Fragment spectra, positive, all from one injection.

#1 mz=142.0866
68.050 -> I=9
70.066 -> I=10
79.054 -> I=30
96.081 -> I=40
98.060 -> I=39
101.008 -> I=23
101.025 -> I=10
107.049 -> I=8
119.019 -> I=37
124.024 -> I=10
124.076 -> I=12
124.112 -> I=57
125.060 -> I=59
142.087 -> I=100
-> Main product ions: 125.060 C7H9O2+, 96.081 C6H10N+. The ion is C7H12NO2+. Eluted at 61 s.
Candidates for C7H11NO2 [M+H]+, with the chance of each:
- Icofungipen, C=C1CC(N)C(C(=O)O)C1 (0.25)
- something else (0.75)

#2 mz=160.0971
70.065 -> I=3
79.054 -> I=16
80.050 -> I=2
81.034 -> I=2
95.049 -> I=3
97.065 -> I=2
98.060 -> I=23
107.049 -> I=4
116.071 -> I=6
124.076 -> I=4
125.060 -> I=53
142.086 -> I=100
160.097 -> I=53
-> Main product ions: 142.086 C7H12NO2+, 125.060 C7H9O2+, 98.060 C5H8NO+. The ion is C7H14NO3+. Eluted at 62 s.

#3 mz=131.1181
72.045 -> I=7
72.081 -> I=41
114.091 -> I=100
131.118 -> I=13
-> Peaks explained: 114.091 C6H12NO+, 72.081 C4H10N+, 72.045 C3H6NO+. C6H14N2O, seen as [M+H]+; assigned to N-acetylputrescine, CC(=O)NCCCCN. Eluted at 62 s.
Candidates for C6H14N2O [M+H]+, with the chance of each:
- N-acetylputrescine, CC(=O)NCCCCN (1.00)
- something else (0.00)

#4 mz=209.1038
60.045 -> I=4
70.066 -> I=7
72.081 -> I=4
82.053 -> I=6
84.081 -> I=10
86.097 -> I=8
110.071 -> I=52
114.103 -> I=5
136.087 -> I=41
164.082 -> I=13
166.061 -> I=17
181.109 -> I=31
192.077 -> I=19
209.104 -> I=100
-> Main product ions: 192.077 C9H10N3O2+, 181.109 C8H13N4O+, 166.061 C7H8N3O2+, 164.082 C8H10N3O+, 136.087 C7H10N3+, 110.071 C5H8N3+. The ion is C9H13N4O2+. Class: Carboxylic acids and derivatives. Eluted at 63 s.

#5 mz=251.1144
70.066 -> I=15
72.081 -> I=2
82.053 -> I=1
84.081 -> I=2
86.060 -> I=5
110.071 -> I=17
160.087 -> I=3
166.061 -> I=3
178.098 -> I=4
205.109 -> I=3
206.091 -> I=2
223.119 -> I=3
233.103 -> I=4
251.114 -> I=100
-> Main product ions: 233.103 C11H13N4O2+, 110.071 C5H8N3+, 86.060 C4H8NO+, 70.066 C4H8N+. The ion is C11H15N4O3+. Class: Carboxylic acids and derivatives. Eluted at 63 s.

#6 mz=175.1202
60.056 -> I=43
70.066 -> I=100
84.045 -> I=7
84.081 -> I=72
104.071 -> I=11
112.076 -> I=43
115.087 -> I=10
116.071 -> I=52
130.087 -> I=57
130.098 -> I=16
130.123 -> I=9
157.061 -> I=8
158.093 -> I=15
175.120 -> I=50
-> Fragment formulas: 130.098 C5H12N3O+, 116.071 C5H10NO2+, 84.081 C5H10N+, 70.066 C4H8N+. C6H14N4O2, seen as [M+H]+; assigned to Arginine, NC(N)=NCCCC(N)C(=O)O. Class: Carboxylic acids and derivatives. Eluted at 63 s.
Candidates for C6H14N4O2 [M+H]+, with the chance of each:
- Arginine, NC(N)=NCCCC(N)C(=O)O (0.90)
- something else (0.10)

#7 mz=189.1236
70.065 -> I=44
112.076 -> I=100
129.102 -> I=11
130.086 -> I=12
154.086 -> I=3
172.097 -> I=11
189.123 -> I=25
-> Fragment formulas: 172.097 C8H14NO3+, 130.086 C6H12NO2+, 112.076 C6H10NO+, 70.065 C4H8N+. Likely formula C8H16N2O3 ([M+H]+, ion C8H17N2O3+). Eluted at 63 s.
Candidates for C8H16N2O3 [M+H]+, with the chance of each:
- CC(=O)NCCCC(N)CC(=O)O (0.30)
- N-alpha-acetyllysine, CC(=O)NC(CCCCN)C(=O)O (0.11)
- something else (0.59)

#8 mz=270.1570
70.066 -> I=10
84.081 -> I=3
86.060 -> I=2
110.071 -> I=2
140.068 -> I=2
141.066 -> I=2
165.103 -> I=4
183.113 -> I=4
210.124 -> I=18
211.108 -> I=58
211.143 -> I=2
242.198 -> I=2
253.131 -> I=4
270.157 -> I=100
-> Fragment formulas: 211.108 C10H15N2O3+, 210.124 C10H16N3O2+. Likely formula C11H19N5O3 ([M+H]+, ion C11H20N5O3+). Class: Carboxylic acids and derivatives. Eluted at 64 s.

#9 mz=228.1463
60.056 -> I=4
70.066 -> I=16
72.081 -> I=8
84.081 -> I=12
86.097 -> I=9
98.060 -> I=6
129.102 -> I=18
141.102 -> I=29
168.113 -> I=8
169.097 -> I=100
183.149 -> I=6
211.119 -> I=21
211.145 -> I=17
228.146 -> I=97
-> Fragments: 211.119 C9H15N4O2+, 169.097 C8H13N2O2+, 141.102 C7H13N2O+. Likely formula C9H17N5O2 ([M+H]+, ion C9H18N5O2+). Class: Carboxylic acids and derivatives. Eluted at 64 s.
Candidates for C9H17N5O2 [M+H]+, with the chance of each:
- CC1NC(=O)C(CCCNC(=N)N)NC1=O (in silico) (0.13)
- something else (0.87)

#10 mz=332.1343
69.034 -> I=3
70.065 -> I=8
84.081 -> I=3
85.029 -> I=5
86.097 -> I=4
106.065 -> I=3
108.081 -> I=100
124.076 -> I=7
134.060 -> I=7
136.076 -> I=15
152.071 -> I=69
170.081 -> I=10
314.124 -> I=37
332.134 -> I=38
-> Main product ions: 152.071 C8H10NO2+, 108.081 C7H10N+. The ion is C14H22NO8+. Class: Pyridines and derivatives. Eluted at 65 s.

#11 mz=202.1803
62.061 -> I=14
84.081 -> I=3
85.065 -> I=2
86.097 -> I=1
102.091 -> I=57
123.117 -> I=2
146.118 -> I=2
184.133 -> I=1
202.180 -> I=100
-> Peaks explained: 102.091 C5H12NO+, 62.061 C2H8NO+. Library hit: 4-Hydroxy-1-(2-hydroxyethyl)-2,2,6,6-tetramethylpiperidine; C11H23NO2; [M+H]+; CC1(C)CC(O)CC(C)(C)N1CCO. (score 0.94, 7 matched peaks). Eluted at 65 s.

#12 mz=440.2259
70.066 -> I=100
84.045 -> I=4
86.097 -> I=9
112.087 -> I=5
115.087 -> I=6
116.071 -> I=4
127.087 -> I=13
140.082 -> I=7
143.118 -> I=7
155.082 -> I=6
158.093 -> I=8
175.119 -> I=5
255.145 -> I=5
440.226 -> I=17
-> Assigned ions: 127.087 C6H11N2O+, 70.066 C4H8N+. Likely formula C18H29N7O6 ([M+H]+, ion C18H30N7O6+). Eluted at 66 s.
Candidates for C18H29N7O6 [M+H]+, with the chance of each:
- N=C(N)NCCCC(NC(=O)C1CCCN1C(=O)CNC(=O)C1CCC(=O)N1)C(=O)O (in silico) (0.16)
- something else (0.84)

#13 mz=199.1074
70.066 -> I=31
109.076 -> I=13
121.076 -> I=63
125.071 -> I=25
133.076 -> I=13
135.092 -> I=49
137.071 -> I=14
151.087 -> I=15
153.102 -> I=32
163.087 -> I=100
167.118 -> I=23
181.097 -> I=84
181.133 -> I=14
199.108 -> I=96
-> Main product ions: 181.097 C9H13N2O2+, 163.087 C9H11N2O+, 121.076 C7H9N2+. Likely formula C9H14N2O3 ([M+H]+, ion C9H15N2O3+). Class: Diazines. Eluted at 66 s.
Candidates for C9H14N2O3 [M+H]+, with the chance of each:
- 2-Methyl-3-(2',3',4'-trihydroxybutyl)pyrazine, Cc1nccnc1CC(O)C(O)CO (0.26)
- 4-(6-methylpyrazin-2-yl)butane-1,2,3-triol, Cc1cncc(CC(O)C(O)CO)n1 (0.22)
- something else (0.52)

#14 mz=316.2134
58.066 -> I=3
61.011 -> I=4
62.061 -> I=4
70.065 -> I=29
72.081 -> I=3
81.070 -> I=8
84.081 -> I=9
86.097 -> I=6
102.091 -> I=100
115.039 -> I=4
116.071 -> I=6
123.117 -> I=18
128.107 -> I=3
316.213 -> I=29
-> Main product ions: 123.117 C9H15+, 102.091 C5H12NO+, 84.081 C5H10N+, 70.065 C4H8N+. Likely formula C16H29NO5 ([M+H]+, ion C16H30NO5+). Class: Fatty Acyls. Eluted at 67 s.
Candidates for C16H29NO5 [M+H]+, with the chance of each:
- COC(=O)CCC(=O)OCCN1C(C)(C)CC(O)CC1(C)C (0.10)
- CC1(C)CC(OC(=O)CCCC(=O)O)CC(C)(C)N1CCO (in silico) (0.04)
- COC(=O)CCC(=O)OC1CC(C)(C)N(CCO)C(C)(C)C1 (in silico) (0.04)
- something else (0.82)

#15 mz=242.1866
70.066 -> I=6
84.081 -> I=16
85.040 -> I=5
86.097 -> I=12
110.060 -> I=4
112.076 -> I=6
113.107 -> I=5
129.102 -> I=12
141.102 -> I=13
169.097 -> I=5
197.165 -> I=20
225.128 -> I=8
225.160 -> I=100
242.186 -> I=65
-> Assigned ions: 225.160 C12H21N2O2+, 197.165 C11H21N2O+, 141.102 C7H13N2O+, 129.102 C6H13N2O+, 86.097 C5H12N+, 84.081 C5H10N+. Likely formula C12H23N3O2 ([M+H]+, ion C12H24N3O2+). Eluted at 67 s.
Candidates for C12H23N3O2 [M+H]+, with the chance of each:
- 3-(4-aminobutyl)-6-(2-methylpropyl)piperazine-2,5-dione, CC(C)CC1NC(=O)C(CCCCN)NC1=O (0.40)
- 3-(4-aminobutyl)-6-[(2S)-butan-2-yl]piperazine-2,5-dione, CCC(C)C1NC(=O)C(CCCCN)NC1=O (in silico) (0.10)
- something else (0.50)

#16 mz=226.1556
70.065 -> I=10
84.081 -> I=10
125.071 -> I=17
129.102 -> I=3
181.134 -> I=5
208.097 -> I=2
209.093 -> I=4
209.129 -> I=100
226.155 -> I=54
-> Fragment formulas: 209.129 C11H17N2O2+, 125.071 C6H9N2O+, 84.081 C5H10N+, 70.065 C4H8N+. Likely formula C11H19N3O2 ([M+H]+, ion C11H20N3O2+). Class: Carboxylic acids and derivatives. Eluted at 67 s.
Candidates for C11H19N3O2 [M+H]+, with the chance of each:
- NCCCCC1NC(=O)C2CCCN2C1=O (0.30)
- something else (0.70)

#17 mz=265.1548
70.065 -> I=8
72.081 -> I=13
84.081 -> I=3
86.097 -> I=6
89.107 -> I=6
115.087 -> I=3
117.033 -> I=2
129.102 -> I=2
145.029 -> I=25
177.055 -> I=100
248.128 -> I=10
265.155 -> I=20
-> Losses: H3N (ammonia) to 248.128. Marker ions: 177.055 feruloyl acylium. Neutral formula C14H20N2O3 ([M+H]+); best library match Feruloylputrescine, SMILES c1(O)ccc(C=CC(=O)NCCCCN)cc1OC. Belongs to Phenylpropanoids and polyketides / Cinnamic acids and derivatives. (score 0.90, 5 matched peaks). Eluted at 67 s.

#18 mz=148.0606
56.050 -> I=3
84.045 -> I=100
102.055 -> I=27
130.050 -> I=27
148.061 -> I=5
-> Neutral losses: H2O (water) to 130.050, CH2O2 (formic acid (or H2O + CO)) to 102.055. C5H9NO4, seen as [M+H]+. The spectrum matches glutamic acid, C(=O)(O)C(N)CCC(=O)O (MSI level 2). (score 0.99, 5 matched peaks). Eluted at 68 s.

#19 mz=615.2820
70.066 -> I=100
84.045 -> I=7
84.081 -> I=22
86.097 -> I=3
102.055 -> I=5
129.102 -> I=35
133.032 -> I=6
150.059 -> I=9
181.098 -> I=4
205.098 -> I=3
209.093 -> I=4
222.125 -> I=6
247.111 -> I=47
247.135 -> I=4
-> The ion is C26H43N6O9S+. Class: Polypeptides. Eluted at 68 s.

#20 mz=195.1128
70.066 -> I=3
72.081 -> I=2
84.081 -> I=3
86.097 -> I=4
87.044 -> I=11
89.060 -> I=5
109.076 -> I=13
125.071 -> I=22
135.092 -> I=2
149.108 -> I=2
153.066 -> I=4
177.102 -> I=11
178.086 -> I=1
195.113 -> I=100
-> Peaks explained: 125.071 C6H9N2O+, 109.076 C6H9N2+. Tentative composition C10H15N2O2+. Eluted at 69 s.

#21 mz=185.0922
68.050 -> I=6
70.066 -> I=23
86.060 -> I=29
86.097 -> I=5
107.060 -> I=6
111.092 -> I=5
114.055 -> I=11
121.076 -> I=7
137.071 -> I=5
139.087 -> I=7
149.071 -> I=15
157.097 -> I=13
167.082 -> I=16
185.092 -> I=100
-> The ion is C8H13N2O3+. Class: Carboxylic acids and derivatives. Eluted at 69 s.
Candidates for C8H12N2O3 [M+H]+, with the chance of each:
- S,R,R-cyclo(Ala, OHPro), CC1N=C(O)C2CC(O)CN2C1=O (0.23)
- O=C1NC(CO)C(=O)N2CCCC12 (0.04)
- something else (0.73)

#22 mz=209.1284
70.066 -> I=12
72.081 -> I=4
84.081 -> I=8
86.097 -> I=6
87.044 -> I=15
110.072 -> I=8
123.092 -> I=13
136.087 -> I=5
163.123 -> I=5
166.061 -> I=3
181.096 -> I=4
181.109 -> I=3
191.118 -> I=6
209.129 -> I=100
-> Assigned ions: 191.118 C11H15N2O+, 123.092 C7H11N2+, 87.044 C4H7O2+, 86.097 C5H12N+, 84.081 C5H10N+, 70.066 C4H8N+. The ion is C11H17N2O2+. Eluted at 70 s.

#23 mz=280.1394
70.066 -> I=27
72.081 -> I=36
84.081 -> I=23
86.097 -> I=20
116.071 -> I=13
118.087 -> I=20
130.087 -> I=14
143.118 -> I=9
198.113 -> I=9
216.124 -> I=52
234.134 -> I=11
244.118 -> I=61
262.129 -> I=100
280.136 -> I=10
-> Fragment formulas: 262.129 C11H20NO6+, 244.118 C11H18NO5+. Likely formula C11H21NO7 ([M+H]+, ion C11H22NO7+). Class: Carboxylic acids and derivatives. Eluted at 70 s.
Candidates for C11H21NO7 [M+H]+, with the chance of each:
- CC(C)C(NCC(=O)C(O)C(O)C(O)CO)C(=O)O (0.12)
- N-(1-Deoxy-1-fructosyl)valine, CC(C)C(NCC1(O)OC(CO)C(O)C1O)C(=O)O (0.08)
- N-(1-deoxy-fructopyranos-1-yl)-valine betaine, CC(C)C(NCC1(O)OCC(O)C(O)C1O)C(=O)O (0.06)
- CC(C)C(NC(C=O)C(O)C(O)C(O)CO)C(=O)O (0.05)
- something else (0.69)

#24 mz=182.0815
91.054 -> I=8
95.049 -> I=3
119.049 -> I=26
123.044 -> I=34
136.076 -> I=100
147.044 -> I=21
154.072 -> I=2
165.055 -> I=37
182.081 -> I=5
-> Neutral losses: H3N (ammonia) to 165.055, CH2O2 (formic acid (or H2O + CO)) to 136.076. Diagnostic: 136.076 tyrosine immonium. Putatively Tyrosine (C9H11NO3, [M+H]+): c1cc(CC(N)C(=O)O)ccc1O. Class: Organic acids and derivatives > Carboxylic acids and derivatives. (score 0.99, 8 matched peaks). Eluted at 71 s.

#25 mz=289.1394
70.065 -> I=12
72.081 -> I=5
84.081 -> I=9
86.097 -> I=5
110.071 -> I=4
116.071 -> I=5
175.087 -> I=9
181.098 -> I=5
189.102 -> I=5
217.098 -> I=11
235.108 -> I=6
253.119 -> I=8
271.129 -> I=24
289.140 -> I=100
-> Assigned ions: 271.129 C12H19N2O5+, 253.119 C12H17N2O4+, 217.098 C12H13N2O2+, 175.087 C10H11N2O+, 84.081 C5H10N+, 70.065 C4H8N+. Likely formula C12H20N2O6 ([M+H]+, ion C12H21N2O6+). Class: Diazines. Eluted at 83 s.
Candidates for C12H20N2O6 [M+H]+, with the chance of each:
- 4-[6-(2,3,4-trihydroxybutyl)pyrazin-2-yl]butane-1,2,3-triol, OCC(O)C(O)Cc1cncc(CC(O)C(O)CO)n1 (0.09)
- 4-[5-(2,3,4-trihydroxybutyl)pyrazin-2-yl]butane-1,2,3-triol, OCC(O)C(O)Cc1cnc(CC(O)C(O)CO)cn1 (in silico) (0.08)
- 1-[5-(3,4-dihydroxybutyl)pyrazin-2-yl]butane-1,2,3,4-tetrol, OCC(O)CCc1cnc(C(O)C(O)C(O)CO)cn1 (0.04)
- something else (0.79)

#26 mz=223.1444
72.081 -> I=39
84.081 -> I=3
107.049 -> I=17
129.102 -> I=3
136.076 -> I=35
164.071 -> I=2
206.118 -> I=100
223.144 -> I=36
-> Fragments: 206.118 C12H16NO2+, 136.076 C8H10NO+, 72.081 C4H10N+. The ion is C12H19N2O2+. Eluted at 85 s.

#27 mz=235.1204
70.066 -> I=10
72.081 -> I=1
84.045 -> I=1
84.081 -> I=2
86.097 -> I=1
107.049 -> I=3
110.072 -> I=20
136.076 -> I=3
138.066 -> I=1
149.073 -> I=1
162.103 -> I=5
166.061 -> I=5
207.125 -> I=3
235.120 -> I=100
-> Assigned ions: 162.103 C9H12N3+, 110.072 C5H8N3+, 70.066 C4H8N+. Tentative: Cyclo(his-pro) (C11H14N4O2, [M+H]+), O=C1NC(Cc2cnc[nH]2)C(=O)N2CCCC12, or a close isomer. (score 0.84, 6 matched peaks). Eluted at 87 s.

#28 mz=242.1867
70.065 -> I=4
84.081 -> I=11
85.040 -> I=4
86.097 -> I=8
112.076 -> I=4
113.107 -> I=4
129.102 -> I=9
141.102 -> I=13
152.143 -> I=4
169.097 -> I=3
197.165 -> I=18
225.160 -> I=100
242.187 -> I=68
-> Fragment formulas: 225.160 C12H21N2O2+, 197.165 C11H21N2O+, 141.102 C7H13N2O+. Likely formula C12H23N3O2 ([M+H]+, ion C12H24N3O2+). Eluted at 87 s.
Candidates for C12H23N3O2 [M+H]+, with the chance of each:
- 3-(4-aminobutyl)-6-(2-methylpropyl)piperazine-2,5-dione, CC(C)CC1NC(=O)C(CCCCN)NC1=O (0.40)
- 3-(4-aminobutyl)-6-[(2S)-butan-2-yl]piperazine-2,5-dione, CCC(C)C1NC(=O)C(CCCCN)NC1=O (in silico) (0.10)
- something else (0.50)

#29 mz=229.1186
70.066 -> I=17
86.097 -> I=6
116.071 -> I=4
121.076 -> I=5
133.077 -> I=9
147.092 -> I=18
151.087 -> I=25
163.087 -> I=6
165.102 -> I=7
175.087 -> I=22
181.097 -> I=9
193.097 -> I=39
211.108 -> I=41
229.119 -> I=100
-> Fragments: 211.108 C10H15N2O3+, 193.097 C10H13N2O2+, 151.087 C8H11N2O+. Likely formula C10H16N2O4 ([M+H]+, ion C10H17N2O4+). Eluted at 87 s.

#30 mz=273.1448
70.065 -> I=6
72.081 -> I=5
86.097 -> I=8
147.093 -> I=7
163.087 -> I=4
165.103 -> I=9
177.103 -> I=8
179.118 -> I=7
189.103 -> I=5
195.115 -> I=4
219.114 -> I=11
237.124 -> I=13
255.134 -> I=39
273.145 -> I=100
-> Assigned ions: 255.134 C12H19N2O4+, 237.124 C12H17N2O3+, 219.114 C12H15N2O2+. Likely formula C12H20N2O5 ([M+H]+, ion C12H21N2O5+). Class: Diazines. Eluted at 90 s.
Candidates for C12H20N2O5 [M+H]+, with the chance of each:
- 4-[5-(3,4-dihydroxybutyl)pyrazin-2-yl]butane-1,2,3-triol, OCC(O)CCc1cnc(CC(O)C(O)CO)cn1 (0.22)
- 1-[6-(4-hydroxybutyl)pyrazin-2-yl]butane-1,2,3,4-tetrol, OCCCCc1cncc(C(O)C(O)C(O)CO)n1 (0.06)
- 4-[6-(2,3-dihydroxybutyl)pyrazin-2-yl]butane-1,2,3-triol, CC(O)C(O)Cc1cncc(CC(O)C(O)CO)n1 (0.04)
- 4-[5-(2,3-dihydroxybutyl)pyrazin-2-yl]butane-1,2,3-triol, CC(O)C(O)Cc1cnc(CC(O)C(O)CO)cn1 (0.03)
- something else (0.65)

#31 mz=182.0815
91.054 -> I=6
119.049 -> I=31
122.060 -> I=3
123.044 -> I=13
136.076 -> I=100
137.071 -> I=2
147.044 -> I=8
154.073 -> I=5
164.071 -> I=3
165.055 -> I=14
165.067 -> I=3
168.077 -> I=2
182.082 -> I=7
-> [M+H]+ of Tyrosine (C9H11NO3); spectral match. NC(Cc1ccc(O)cc1)C(=O)O. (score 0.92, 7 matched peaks). Eluted at 93 s.

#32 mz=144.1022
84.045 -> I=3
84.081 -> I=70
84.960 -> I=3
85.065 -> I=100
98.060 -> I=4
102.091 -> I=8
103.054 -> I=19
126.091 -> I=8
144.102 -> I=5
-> Assigned ions: 85.065 C5H9O+, 84.081 C5H10N+. The ion is C7H14NO2+. Eluted at 94 s.

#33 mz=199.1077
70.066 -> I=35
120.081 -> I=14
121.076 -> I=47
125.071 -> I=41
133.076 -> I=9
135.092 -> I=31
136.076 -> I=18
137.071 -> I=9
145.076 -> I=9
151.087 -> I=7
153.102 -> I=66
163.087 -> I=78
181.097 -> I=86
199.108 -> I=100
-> Fragment formulas: 181.097 C9H13N2O2+, 163.087 C9H11N2O+, 153.102 C8H13N2O+, 121.076 C7H9N2+. Likely formula C9H14N2O3 ([M+H]+, ion C9H15N2O3+). Class: Diazines. Eluted at 95 s.
Candidates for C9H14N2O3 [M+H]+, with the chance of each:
- 2-Methyl-3-(2',3',4'-trihydroxybutyl)pyrazine, Cc1nccnc1CC(O)C(O)CO (0.26)
- 4-(6-methylpyrazin-2-yl)butane-1,2,3-triol, Cc1cncc(CC(O)C(O)CO)n1 (0.22)
- something else (0.52)

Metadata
Source given for the study: 818|Bacteroides thetaiotaomicron
Mass spectrometer: Q Exactive
Study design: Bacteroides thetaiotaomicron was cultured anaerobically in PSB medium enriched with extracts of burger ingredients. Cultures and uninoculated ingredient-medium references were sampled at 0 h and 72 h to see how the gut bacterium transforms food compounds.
Medium: PSB
Extract: C18 SPE, methanol-water (1:1)
Treatment: Fries extract
Time: 72 h
Method: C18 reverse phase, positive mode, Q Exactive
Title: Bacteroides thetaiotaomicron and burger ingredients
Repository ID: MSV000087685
